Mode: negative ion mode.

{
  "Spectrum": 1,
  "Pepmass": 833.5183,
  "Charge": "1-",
  "ions": [[152.996, 28, "C3H6O5P-"], [202.079, 18], [203.086, 9], [223.001, 18, "C6H8O7P-"], [241.012, 80, "C6H10O8P-"], [253.217, 75, "C16H29O2-"], [254.220, 7], [255.233, 13, "C16H31O2-"], [259.023, 7, "C6H12O9P-"], [279.233, 14, "C18H31O2-"], [281.249, 90, "C18H33O2-"], [282.252, 9], [283.266, 6], [297.038, 12, "C9H14O9P-"], [315.049, 6, "C9H16O10P-"], [389.208, 8], [391.224, 5], [417.241, 28, "C21H38O6P-"], [551.263, 9, "C25H44O11P-"], [579.294, 26, "C27H48O11P-"], [597.306, 7, "C27H50O12P-"], [833.519, 100, "C43H78O13P- precursor"]]
}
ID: Head-group and chain ions give phosphatidylinositol: PI 16:1_18:1, C43H79O13P, [M-H]-. tR 1.4 min. Collision energy 30.

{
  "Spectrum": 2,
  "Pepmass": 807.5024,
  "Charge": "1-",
  "ions": [[152.996, 25, "C3H6O5P-"], [202.079, 24], [203.086, 13], [223.001, 17, "C6H8O7P-"], [225.186, 8, "C14H25O2-"], [241.012, 72, "C6H10O8P-"], [253.217, 77, "C16H29O2-"], [254.221, 11], [255.233, 72, "C16H31O2-"], [256.237, 7], [259.022, 7, "C6H12O9P-"], [281.250, 7, "C18H33O2-"], [283.266, 9], [297.038, 13, "C9H14O9P-"], [315.049, 4, "C9H16O10P-"], [329.247, 5, "C22H33O2-"], [389.209, 5, "C19H34O6P-"], [391.225, 29, "C19H36O6P-"], [551.262, 6, "C25H44O11P-"], [553.278, 28, "C25H46O11P-"], [571.289, 7, "C25H48O12P-"], [807.503, 100, "C41H76O13P- precursor"]]
}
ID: Fragments are those of a phosphatidylinositol. Mass fits PI 16:0_16:1, C41H77O13P, as [M-H]-. tR 1.4 min. Collision energy 30.

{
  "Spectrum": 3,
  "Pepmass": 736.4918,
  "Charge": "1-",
  "ions": [[140.012, 7, "C2H7NO4P-"], [196.039, 6], [202.079, 100], [203.086, 51], [253.217, 17, "C16H29O2-"], [254.222, 4], [255.234, 18], [257.228, 5, "C19H29-"], [259.245, 4], [272.024, 2], [301.217, 27, "C20H29O2-"], [302.222, 6], [303.232, 28, "C20H31O2-"], [304.235, 4], [317.214, 3], [365.932, 3], [436.285, 5], [450.299, 3]]
}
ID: phosphatidylethanolamine; PE 36:5; C41H72NO8P; [M-H]-. tR 1.4 min. Collision energy 30.

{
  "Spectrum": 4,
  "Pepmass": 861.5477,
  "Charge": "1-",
  "ions": [[152.996, 18, "C3H6O5P-"], [202.079, 16], [203.086, 8], [223.001, 14, "C6H8O7P-"], [241.012, 55, "C6H10O8P-"], [255.233, 4, "C16H31O2-"], [259.022, 6, "C6H12O9P-"], [279.233, 10, "C18H31O2-"], [281.249, 100, "C18H33O2-"], [282.252, 10], [283.264, 10, "C18H35O2-"], [297.039, 8, "C9H14O9P-"], [305.248, 3], [315.048, 4], [417.241, 21, "C21H38O6P-"], [418.242, 3], [419.256, 4, "C21H40O6P-"], [579.295, 23, "C27H48O11P-"], [580.300, 3], [581.305, 4], [597.306, 5, "C27H50O12P-"], [861.549, 75, "C45H82O13P- precursor"]]
}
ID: phosphatidylinositol; PI 18:1_18:1; C45H83O13P; [M-H]-. tR 1.4 min. Collision energy 30.

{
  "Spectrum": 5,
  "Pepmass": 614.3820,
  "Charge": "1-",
  "ions": [[78.959, 8, "O3P-"], [102.926, 3], [112.013, 3], [152.996, 7, "C3H6O5P-"], [202.055, 4], [202.079, 100], [203.086, 49], [281.249, 72, "C18H33O2-"], [282.250, 7], [533.833, 3]]
}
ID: Formula only (level 4): C32H58NO8P, [M-H]-. tR 1.6 min. Collision energy 30.

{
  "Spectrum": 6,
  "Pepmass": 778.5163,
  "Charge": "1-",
  "ions": [[168.043, 3], [202.079, 22], [203.086, 11], [239.202, 3], [253.217, 100, "C16H29O2-"], [254.220, 12], [255.231, 4], [267.233, 30, "C17H31O2-"], [268.235, 3], [277.218, 3], [279.233, 18, "C18H31O2-"], [280.236, 3], [281.249, 19, "C18H33O2-"], [282.252, 2], [492.352, 6], [728.553, 7]]
}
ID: Tentative composition C41H78ClNO8P-. tR 1.8 min. Collision energy 30.

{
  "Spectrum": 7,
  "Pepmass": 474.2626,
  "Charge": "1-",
  "ions": [[135.981, 3], [192.007, 9, "C5H7NO5P-"], [202.079, 65], [203.086, 32], [281.249, 100, "C18H33O2-"], [282.251, 10]]
}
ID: Ion C23H41NO7P-; neutral C23H42NO7P, RDBE 4; structure open. tR 2.1 min. Collision energy 30.

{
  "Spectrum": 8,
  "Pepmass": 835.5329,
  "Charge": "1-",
  "ions": [[152.996, 25, "C3H6O5P-"], [202.079, 11], [203.086, 7], [223.001, 18, "C6H8O7P-"], [241.012, 72, "C6H10O8P-"], [253.217, 22, "C16H29O2-"], [254.221, 6], [255.233, 59, "C16H31O2-"], [256.236, 6], [259.022, 6, "C6H12O9P-"], [281.248, 70, "C18H33O2-"], [282.252, 13], [283.264, 19, "C18H35O2-"], [297.038, 12, "C9H14O9P-"], [391.224, 27, "C19H36O6P-"], [417.240, 6, "C21H38O6P-"], [419.256, 7, "C21H40O6P-"], [553.278, 25, "C25H46O11P-"], [571.289, 5, "C25H48O12P-"], [579.294, 6, "C27H48O11P-"], [581.308, 6, "C27H50O11P-"], [835.532, 100, "C43H80O13P- precursor"]]
}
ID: Lipid: PI 16:0_18:1 (C43H81O13P, [M-H]-). tR 1.4 min. Collision energy 30.

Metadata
Acquired on: Thermo Orbitrap Exploris 120
Run type: pooled QC
Sample metadata: chromatography: HILIC; ACQUITY UPLC BEH Amide (150 x 2.1 mm, 1.7 μm); material: Tumor cells
Study: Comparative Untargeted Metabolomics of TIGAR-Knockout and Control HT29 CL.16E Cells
